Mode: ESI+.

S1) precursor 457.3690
TALL (above 30% of base peak): [411.3628 [C29H47O+ loss of CH2O2],203.1798 [C15H23+],163.1483 [C12H19+],191.1796 [C14H23+],95.0856 [C7H11+],189.1639 [C14H21+]]
MEDIUM (5-30%): [121.1013 [C9H13+],109.1014 [C8H13+],135.1170 [C10H15+],149.1328 [C11H17+],107.0856 [C8H11+],177.1634 [C13H21+],231.2114 [C17H27+],175.1482 [C13H19+],393.3524 [C29H45+ loss of CH2O2 + H2O],439.3557,297.2574 [C22H33+ loss of C8H16O3],205.1957 [C15H25+],119.0858 [C9H11+],217.1954 [C16H25+],161.1329 [C12H17+],133.1015 [C10H13+]]
Result: Ion C30H49O3+, likely [M+H]+ of C30H48O3; structure open. Class: Prenol lipids. tR 6.6 min.
Ranked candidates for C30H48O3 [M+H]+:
30% Oleanolic acid, CC1(C)CCC2(C(=O)O)CCC3(C)C(=CCC4C5(C)CCC(O)C(C)(C)C5CCC43C)C2C1
15% Ursolic acid, CC1CCC2(C(=O)O)CCC3(C)C(=CCC4C5(C)CCC(O)C(C)(C)C5CCC43C)C2C1C
8% CC(C)=C1CCC2(C(=O)O)CCC3(C)C(CCC4C5(C)CCC(O)C(C)(C)C5CCC43C)C12
4% 28-oxoallobetulin, CC1(C)CCC23CCC4(C)C(CCC5C6(C)CCC(O)C(C)(C)C6CCC54C)C2C1OC3=O
3% Maprounic acid, CC1(C)CCC2(C(=O)O)CC=C3C(C)(CCC4C3(C)CCC3C(C)(C)C(O)CCC43C)C2C1
40% something else

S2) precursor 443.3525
TALL (above 30% of base peak): [139.0754 [C8H11O2+],95.0856 [C7H11+],81.0701 [C6H9+],83.0858 [C6H11+],109.1013 [C8H13+],97.1014 [C7H13+],123.1170 [C9H15+]]
MEDIUM (5-30%): [111.1170 [C8H15+],121.1013 [C9H13+],165.0547 [C9H9O3+],93.0700 [C7H9+],165.0910 [C10H13O2+],151.0756 [C9H11O2+],149.1326 [C11H17+],107.0856 [C8H11+],443.3548 [C29H47O3+ precursor],135.1171 [C10H15+],193.0859 [C11H13O3+],287.2729 [C21H35+ loss of C8H12O3],137.1325 [C10H17+],133.1011 [C10H13+],147.1171 [C11H15+]]
Result: The ion is C29H47O3+. tR 6.7 min.

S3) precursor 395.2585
TALL (above 30% of base peak): [119.0856 [C9H11+],145.1013 [C11H13+],121.1012 [C9H13+],109.1013 [C8H13+],93.0700 [C7H9+],157.1013 [C12H13+],105.0700 [C8H9+],131.0856 [C10H11+],95.0492 [C6H7O+],133.1012 [C10H13+],107.0856 [C8H11+],171.1169 [C13H15+],173.1326 [C13H17+],143.0856 [C11H11+],123.0806 [C8H11O+],197.1327 [C15H17+ loss of C11H18O3],209.1325 [C16H17+ loss of C10H18O3],149.0962 [C10H13O+],195.1169 [C15H15+],135.0804 [C9H11O+],183.1169 [C14H15+],159.1170 [C12H15+]]
Result: Best ion formula, uncertain: C26H35O3+. tR 6.7 min.

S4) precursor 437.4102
TALL (above 30% of base peak): [437.4106 [C27H53N2O2+ precursor],84.0810 [C5H10N+],123.1169 [C9H15+]]
MEDIUM (5-30%): [364.3221 [C23H42NO2+ loss of C4H11N],81.0702 [C6H9+]]
SHORT (below 5%): [140.1432 [C9H18N+],95.0854 [C7H11+]]
Result: Ion C27H53N2O2+, likely [M+H]+ of C27H52N2O2; structure open. tR 6.8 min.
Ranked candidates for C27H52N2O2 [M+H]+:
13% CCCCCCCCCCCCCCCCC(=O)C(=O)NC1CC(C)(C)NC(C)(C)C1 (in silico)
7% CCCCCCC(O)CC=CCCCCCCCC(=O)NC1CC(C)(C)NC(C)(C)C1 (in silico)
80% something else

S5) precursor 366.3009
TALL (above 30% of base peak): [324.2900 [C20H38NO2+ loss of C2H2O]]
MEDIUM (5-30%): [348.2903 [C22H38NO2+ loss of H2O],306.2797 [C20H36NO+ loss of C2H4O2]]
SHORT (below 5%): [133.1011 [C10H13+],86.0600 [C4H8NO+]]
Result: The ion is C22H40NO3+. tR 6.8 min.

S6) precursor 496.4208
TALL (above 30% of base peak): [89.0598,133.0860]
MEDIUM (5-30%): [85.1014 [C6H13+],479.3943 [C26H55O7+ loss of NH3],177.1124,283.1758 [C12H27O7+],165.1279 [C11H17O+],83.0859 [C6H11+]]
SHORT (below 5%): [237.7455]
Result: Ion C26H58NO7+, likely [M+NH4]+ of C26H54O7; structure open. Class: Organooxygen compounds. tR 6.8 min.
Ranked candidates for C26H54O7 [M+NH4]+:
57% 3,6,9,12,15,18-Hexaoxadotriacontan-1-ol, CCCCCCCCCCCCCCOCCOCCOCCOCCOCCOCCO
43% something else

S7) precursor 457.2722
TALL (above 30% of base peak): [457.2723 [C29H38NaO3+ precursor]]
MEDIUM (5-30%): [249.1251 [C16H18NaO+],365.2086 [C22H30NaO3+ loss of C7H8],323.1981 [C20H28NaO2+ loss of C9H10O]]
SHORT (below 5%): [157.0625 [C9H10NaO+],109.1020 [C8H13+],322.1904 [C20H27NaO2+•],334.1526,306.3339]
Result: The ion is C29H38NaO3+. Another ion of the same compound would help confirm this. tR 6.9 min.

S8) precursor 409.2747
TALL (above 30% of base peak): [95.0492 [C6H7O+],145.1014 [C11H13+],81.0701 [C6H9+],123.1169 [C9H15+],119.0856 [C9H11+],157.1012 [C12H13+],105.0699 [C8H9+],161.0958 [C11H13O+],131.0855 [C10H11+]]
MEDIUM (5-30%): [149.0968 [C10H13O+],93.0700 [C7H9+],107.0856 [C8H11+],143.0858 [C11H11+],159.0806 [C11H11O+],171.1171 [C13H15+],133.1013 [C10H13+],79.0545 [C6H7+],147.0805 [C10H11O+],269.1544 [C18H21O2+ loss of C9H16O],173.0968 [C12H13O+],91.0544 [C7H7+],181.1016 [C14H13+]]
Result: The ion is C27H37O3+. tR 7.0 min.

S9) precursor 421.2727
TALL (above 30% of base peak): [105.0700 [C8H9+],119.0856 [C9H11+],145.1013 [C11H13+],157.1012 [C12H13+],95.0493 [C6H7O+],147.1169 [C11H15+],109.1013 [C8H13+],107.0856 [C8H11+],93.0700 [C7H9+],133.1012 [C10H13+],81.0700 [C6H9+],143.0857 [C11H11+],209.1323 [C16H17+],131.0858 [C10H11+],159.1170 [C12H15+],171.1166 [C13H15+],195.1168 [C15H15+],173.1324 [C13H17+],123.0804 [C8H11O+],197.1323 [C15H17+]]
MEDIUM (5-30%): [183.1169 [C14H15+],95.0855 [C7H11+]]
Result: Best ion formula, uncertain: C28H37O3+. tR 7.0 min.

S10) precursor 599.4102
TALL (above 30% of base peak): [133.0650 [C9H9O+],203.1429 [C14H19O+],145.1013 [C11H13+],119.0857 [C9H11+]]
MEDIUM (5-30%): [157.1014 [C12H13+],133.1011 [C10H13+],105.0701 [C8H9+],159.1166 [C12H15+],81.0700 [C6H9+],139.1115 [C9H15O+],185.1333 [C14H17+],171.1167 [C13H15+],93.0699 [C7H9+],137.0967 [C9H13O+],121.1015 [C9H13+],95.0851 [C7H11+],189.1282 [C13H17O+],147.0804 [C10H11O+],143.0858 [C11H11+],109.1013 [C8H13+],161.0966 [C11H13O+],131.0857 [C10H11+]]
Result: The ion is C40H55O4+. tR 7.0 min.

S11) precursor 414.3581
TALL (above 30% of base peak): [104.0707 [C4H10NO2+]]
MEDIUM (5-30%): [97.1013 [C7H13+],83.0857 [C6H11+],396.3476 [C24H46NO3+ loss of H2O],102.0551 [C4H8NO2+],293.2840 [C20H37O+ loss of C4H11NO3],111.1170 [C8H15+]]
SHORT (below 5%): [125.1325 [C9H17+]]
Result: The ion is C24H48NO4+. tR 7.1 min.

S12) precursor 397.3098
TALL (above 30% of base peak): [397.3100 [C27H41O2+ precursor]]
MEDIUM (5-30%): [127.1120 [C8H15O+],243.2112 [C18H27+ loss of C9H14O2],175.1483 [C13H19+],159.1171 [C12H15+],109.1015 [C8H13+],95.0855 [C7H11+],81.0701 [C6H9+],161.0963 [C11H13O+],379.3015,105.0696 [C8H9+],135.1167 [C10H15+],145.1010 [C11H13+],163.1485 [C12H19+],119.0859 [C9H11+],97.0646 [C6H9O+],175.1117 [C12H15O+],147.1177 [C11H15+],173.1328 [C13H17+],121.1011 [C9H13+],161.1326 [C12H17+],133.1011 [C10H13+]]
Result: The ion is C27H41O2+. Class: Steroids and steroid derivatives. tR 7.1 min.

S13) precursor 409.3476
TALL (above 30% of base peak): [203.1797 [C15H23+],409.3484 [C29H45O+ precursor],95.0856 [C7H11+],205.1589 [C14H21O+],109.1013 [C8H13+],175.1482 [C13H19+],121.1011 [C9H13+],107.0856 [C8H11+],163.1483 [C12H19+],187.1483 [C14H19+],133.1013 [C10H13+],119.0855 [C9H11+],163.1117 [C11H15O+],189.1638 [C14H21+],161.1326 [C12H17+],135.0804 [C9H11O+],135.1165 [C10H15+],81.0700 [C6H9+],313.2516,177.1637 [C13H21+],149.1328 [C11H17+]]
MEDIUM (5-30%): [105.0700 [C8H9+]]
Result: The ion is C29H45O+. tR 7.2 min.

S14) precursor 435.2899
TALL (above 30% of base peak): [159.0807 [C11H11O+]]
MEDIUM (5-30%): [111.1169 [C8H15+],109.0649 [C7H9O+],145.1013 [C11H13+],135.0804 [C9H11O+],143.0856 [C11H11+],185.0962 [C13H13O+],105.0700 [C8H9+],237.1277 [C17H17O+ loss of C12H22O2],121.0646 [C8H9O+],212.1193,119.0856 [C9H11+],157.1012 [C12H13+],129.0697 [C10H9+],121.1014 [C9H13+],187.1121 [C13H15O+],131.0855 [C10H11+],197.0961 [C14H13O+],169.1014 [C13H13+],93.0700 [C7H9+],81.0702 [C6H9+],147.0803 [C10H11O+]]
Result: Best ion formula, uncertain: C29H39O3+. tR 7.2 min.

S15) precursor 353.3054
TALL (above 30% of base peak): [95.0856 [C7H11+],81.0701 [C6H9+],109.1013 [C8H13+],335.2947 [C22H39O2+ loss of H2O],123.1169 [C9H15+]]
MEDIUM (5-30%): [97.1013 [C7H13+],137.1324 [C10H17+],317.2840 [C22H37O+ loss of 2 H2O],83.0856 [C6H11+],121.1015 [C9H13+],90.9767,107.0857 [C8H11+],135.1169 [C10H15+],113.0959,79.0544 [C6H7+],80.9481,93.0700 [C7H9+],133.1014 [C10H13+],111.1169 [C8H15+],151.1481 [C11H19+],125.0960 [C8H13O+]]
SHORT (below 5%): [223.2055]
Result: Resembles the [M+H]+ spectrum of FA 20:2 (m/z 309.2788); the precursor differs by +C2H4O. (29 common, 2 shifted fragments) Formula C22H40O3, [M+H]+. The formula is firmer than the structure. tR 7.2 min.

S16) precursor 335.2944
TALL (above 30% of base peak): [95.0855 [C7H11+],81.0701 [C6H9+],109.1013 [C8H13+],335.2943 [C22H39O2+ precursor]]
MEDIUM (5-30%): [123.1168 [C9H15+],83.0859 [C6H11+],107.0854 [C8H11+],137.1322 [C10H17+ loss of C12H22O2],97.1011 [C7H13+],121.1010 [C9H13+],135.1172 [C10H15+],317.2869,93.0700 [C7H9+],147.1175 [C11H15+ loss of C11H24O2],97.0649 [C6H9O+],145.1016 [C11H13+ loss of C11H26O2],80.9480,149.0238,90.9766,79.0545 [C6H7+],119.0860 [C9H11+],289.2902 [C21H37+ loss of CH2O2]]
Result: The ion is C22H39O2+. May be an in-source fragment of S15. tR 7.2 min.

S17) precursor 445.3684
TALL (above 30% of base peak): [165.0911 [C10H13O2+]]
MEDIUM (5-30%): [205.1223 [C13H17O2+],427.3576 [C29H47O2+ loss of H2O],83.0858 [C6H11+],149.0965 [C10H13O+],203.1071 [C13H15O2+],191.1065 [C12H15O2+],81.0701 [C6H9+],177.0909 [C11H13O2+],95.0855 [C7H11+],163.1119 [C11H15O+]]
SHORT (below 5%): [231.1379 [C15H19O2+],97.1012 [C7H13+]]
Result: The ion is C29H49O3+. Class: Prenol lipids. tR 7.2 min.

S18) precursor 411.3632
TALL (above 30% of base peak): [95.0856 [C7H11+],207.1745 [C14H23O+],189.1640 [C14H21+],175.1482 [C13H19+],203.1799 [C15H23+],135.1169 [C10H15+],121.1012 [C9H13+],109.1012 [C8H13+],161.1327 [C12H17+],393.3530 [C29H45+ loss of H2O],191.1794 [C14H23+],163.1482 [C12H19+],149.1327 [C11H17+],411.3641 [C29H47O+ precursor],133.1011 [C10H13+],107.0858 [C8H11+],147.1168 [C11H15+],81.0701 [C6H9+],119.0856 [C9H11+],177.1640 [C13H21+]]
MEDIUM (5-30%): [215.1797 [C16H23+ loss of C13H24O],187.1477 [C14H19+]]
Result: Ion C29H47O+, likely [M+H]+ of C29H46O; structure open. Class: Prenol lipids. tR 7.3 min.
Ranked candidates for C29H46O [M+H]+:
29% CC1(C)CCC2CCC3(C)C(=CCC4C5(C)CCC(=O)C(C)(C)C5CCC43C)C2C1
3% CC1CCC2(C)CCC3(C)C(=CCC4C5(C)CCC(=O)C(C)C5CCC43C)C2C1C
68% something else

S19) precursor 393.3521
TALL (above 30% of base peak): [393.3521 [C29H45+ precursor],95.0856 [C7H11+],149.1326 [C11H17+]]
MEDIUM (5-30%): [255.2111 [C19H27+ loss of C10H18],213.1640 [C16H21+ loss of C13H24],215.1798 [C16H23+ loss of C13H22],163.1482 [C12H19+],177.1641 [C13H21+],81.0701 [C6H9+],109.1013 [C8H13+],107.0857 [C8H11+],137.1326 [C10H17+],241.1949 [C18H25+ loss of C11H20],243.2109 [C18H27+ loss of C11H18],121.1012 [C9H13+],123.1168 [C9H15+],187.1486 [C14H19+],203.1797 [C15H23+ loss of C14H22],175.1479 [C13H19+],119.0856 [C9H11+],135.1167 [C10H15+],201.1637 [C15H21+ loss of C14H24]]
Result: Best ion formula, uncertain: C29H45+. Possibly an in-source product of S18. tR 7.3 min.

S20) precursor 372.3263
TALL (above 30% of base peak): [88.1122 [C5H14N+]]
MEDIUM (5-30%): [93.0700 [C7H9+],105.0700 [C8H9+],91.0543 [C7H7+],372.3260 [C25H42NO+ precursor],133.1011 [C10H13+],119.0855 [C9H11+],81.0700 [C6H9+],95.0857 [C7H11+],79.0545 [C6H7+],107.0856 [C8H11+],131.0855 [C10H11+],145.1014 [C11H13+],147.1167 [C11H15+],161.1324 [C12H17+],121.1013 [C9H13+],173.1329 [C13H17+ loss of C12H25NO],156.1386 [C9H18NO+],135.1171 [C10H15+],159.1170 [C12H15+],109.1013 [C8H13+],86.0963 [C5H12N+]]
Result: The ion is C25H42NO+. Class: Fatty Acyls. tR 7.3 min.
Ranked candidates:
7% amylamine-C20:5, CCC=CCC=CCC=CCC=CCC=CCCCC(=O)NCCCCC as [M+H]+
6% CCCCCNC(=O)CCCC=CCC=CCC=CC=CC(O)CCCCC as [M+H-H2O]+ (in silico)
87% something else

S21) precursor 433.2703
TALL (above 30% of base peak): [133.0649 [C9H9O+],119.0856 [C9H11+],203.1434 [C14H19O+],145.1014 [C11H13+],157.1017 [C12H13+],93.0702 [C7H9+],205.1584 [C14H21O+]]
MEDIUM (5-30%): [95.0856 [C7H11+],133.1014 [C10H13+],171.1170 [C13H15+],109.1012 [C8H13+],107.0856 [C8H11+],161.0962 [C11H13O+],105.0698 [C8H9+],147.0802 [C10H11O+],159.1171 [C12H15+],147.1174 [C11H15+],183.1169 [C14H15+],135.0804 [C9H11O+],137.0964 [C9H13O+],131.0853 [C10H11+],121.1014 [C9H13+]]
Result: Formula only (level 4): C24H36N2O5, [M+H]+. tR 7.4 min.

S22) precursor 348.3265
TALL (above 30% of base peak): [88.1122 [C5H14N+]]
MEDIUM (5-30%): [95.0856 [C7H11+],81.0702 [C6H9+],348.3260 [C23H42NO+ precursor],109.1013 [C8H13+],86.0967 [C5H12N+],123.1167 [C9H15+],170.1539 [C10H20NO+ loss of C13H22],93.0699 [C7H9+],184.1698 [C11H22NO+ loss of C12H20],121.1014 [C9H13+],198.1851 [C12H24NO+ loss of C11H18],226.2164 [C14H28NO+ loss of C9H14],212.2012 [C13H26NO+ loss of C10H16]]
SHORT (below 5%): [156.1385 [C9H18NO+ loss of C14H24],83.0858 [C6H11+],177.1635 [C13H21+ loss of C10H21NO],107.0856 [C8H11+]]
Result: The ion is C23H42NO+. Class: Fatty Acyls. tR 7.4 min.

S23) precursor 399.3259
TALL (above 30% of base peak): [399.3257 [C27H43O2+ precursor],97.0650 [C6H9O+],109.0648 [C7H9O+]]
MEDIUM (5-30%): [381.3159 [C27H41O+ loss of H2O],127.1118 [C8H15O+],109.1013 [C8H13+],95.0856 [C7H11+],81.0701 [C6H9+],107.0857 [C8H11+],133.1014 [C10H13+],177.1278 [C12H17O+],119.0854 [C9H11+],93.0699 [C7H9+],135.1164 [C10H15+],121.1014 [C9H13+],147.1170 [C11H15+],363.3044 [C27H39+ loss of 2 H2O],313.2548,159.1174 [C12H15+],83.0858 [C6H11+],79.0545 [C6H7+],295.2432 [C22H31+ loss of C5H12O2]]
Result: Ion C27H43O2+, likely [M+H]+ of C27H42O2; structure open. tR 7.4 min.
Ranked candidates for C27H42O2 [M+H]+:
13% 3-oxocholest-4-en-26-al, CC(C=O)CCCC(C)C1CCC2C3CCC4=CC(=O)CCC4(C)C3CCC12C
7% Cholest-4-ene-3,24-dione, CC(C)C(=O)CCC(C)C1CCC2C3CCC4=CC(=O)CCC4(C)C3CCC12C
4% C=CC(C)(C)C(O)C(C)C1CCC2C3CCC4=CC(=O)CCC4(C)C3CCC12C
4% C=CC(C)CC(O)C(C)C1CCC2C3CCC4=CC(=O)CCC4(C)C3CCC12C
72% something else

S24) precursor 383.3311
TALL (above 30% of base peak): [383.3315 [C27H43O+ precursor],161.1324 [C12H17+],127.1118 [C8H15O+],365.3207 [C27H41+ loss of H2O],135.1169 [C10H15+],175.1485 [C13H19+],147.1171 [C11H15+],109.1012 [C8H13+],121.1012 [C9H13+],149.1325 [C11H17+],133.1009 [C10H13+],95.0856 [C7H11+],215.1796 [C16H23+ loss of C11H20O],201.1633 [C15H21+ loss of C12H22O],119.0855 [C9H11+]]
MEDIUM (5-30%): [189.1639 [C14H21+ loss of C13H22O],81.0699 [C6H9+],297.2571 [C22H33+ loss of C5H10O],159.1170 [C12H15+],107.0857 [C8H11+],203.1796 [C15H23+ loss of C12H20O],105.0699 [C8H9+]]
Result: The ion is C27H43O+. Class: Steroids and steroid derivatives. tR 7.4 min.
Ranked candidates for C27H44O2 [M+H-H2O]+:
13% 24-oxocholesterol (LMST01010133), CC(C)C(=O)CCC(C)C1CCC2C3CC=C4CC(O)CCC4(C)C3CCC12C
87% something else

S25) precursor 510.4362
TALL (above 30% of base peak): [89.0598,133.0861]
MEDIUM (5-30%): [85.1014 [C6H13+],493.4094 [C27H57O7+ loss of NH3],177.1125,283.1754 [C12H27O7+],299.2946,111.1166 [C8H15+],97.1010 [C7H13+]]
SHORT (below 5%): [504.9085,426.9396]
Result: Ion C27H60NO7+, likely [M+NH4]+ of C27H56O7; structure open. Class: Organooxygen compounds. tR 7.5 min.
Ranked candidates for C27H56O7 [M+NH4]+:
50% CCCCCCCCCCCCCCCOCCOCCOCCOCCOCCOCCO
50% something else

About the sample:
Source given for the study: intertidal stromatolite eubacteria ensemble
Acquired on: Q Exactive
Preparation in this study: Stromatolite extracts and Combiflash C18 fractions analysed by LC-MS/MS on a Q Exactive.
Setting: intertidal pool
Dataset: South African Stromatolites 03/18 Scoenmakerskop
